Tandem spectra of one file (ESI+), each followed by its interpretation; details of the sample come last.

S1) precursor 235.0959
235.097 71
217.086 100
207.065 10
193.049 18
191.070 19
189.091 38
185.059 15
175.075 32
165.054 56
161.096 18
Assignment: Ion formula C13H15O4+; adduct and structure open. Observed at 1.4 min.
Annotated peaks: 161.096 C11H13O+ (loss of C2H2O3); 165.054 C9H9O3+ (loss of C4H6O); 175.075 C11H11O2+ (loss of C2H4O2); 185.059 C12H9O2+ (loss of CH6O2); 189.091 C12H13O2+ (loss of CH2O2); 191.070 C11H11O3+ (loss of C2H4O); 193.049 C10H9O4+ (loss of C3H6); 207.065 C11H11O4+ (loss of C2H4); 217.086 C13H13O3+ (loss of H2O); 235.097 precursor

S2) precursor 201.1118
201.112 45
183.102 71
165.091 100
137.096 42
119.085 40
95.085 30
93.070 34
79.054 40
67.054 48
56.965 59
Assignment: Ion formula C10H17O4+; adduct and structure open. Observed at 1.5 min.
Annotated peaks: 67.054 C5H7+; 79.054 C6H7+; 93.070 C7H9+; 95.085 C7H11+; 119.085 C9H11+ (loss of CH6O4); 137.096 C9H13O+ (loss of CH2O2 + H2O); 165.091 C10H13O2+ (loss of 2 H2O); 201.112 precursor

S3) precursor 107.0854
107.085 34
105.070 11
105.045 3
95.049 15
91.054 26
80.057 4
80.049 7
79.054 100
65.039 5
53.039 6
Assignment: Ion formula C8H11+; adduct and structure open. Observed at 1.5 min.
Annotated peaks: 53.039 C4H5+ (loss of C4H6); 65.039 C5H5+ (loss of C3H6); 79.054 C6H7+ (loss of C2H4); 91.054 C7H7+ (loss of CH4); 107.085 precursor
Structure candidates for C8H12O [M+H-H2O]+, most likely first: 2,5-dimethylcyclohexa-2,4-dien-1-ol, CC1=CC=C(C)C(O)C1 (0.07); 1,5-dimethylcyclohexa-2,4-dien-1-ol, CC1=CC=CC(C)(O)C1 (0.06); 1,4-dimethylcyclohexa-2,4-dien-1-ol, CC1=CCC(C)(O)C=C1 (0.05); other (0.82)

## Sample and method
Species: Alternaria
MS platform: Q Exactive
This injection: time: 3 weeks; extract: ethyl acetate; material: fungal culture extract; method: C18 reverse phase, positive ESI, Q Exactive
Data set: Chemical and Genetic Fungal Diversity
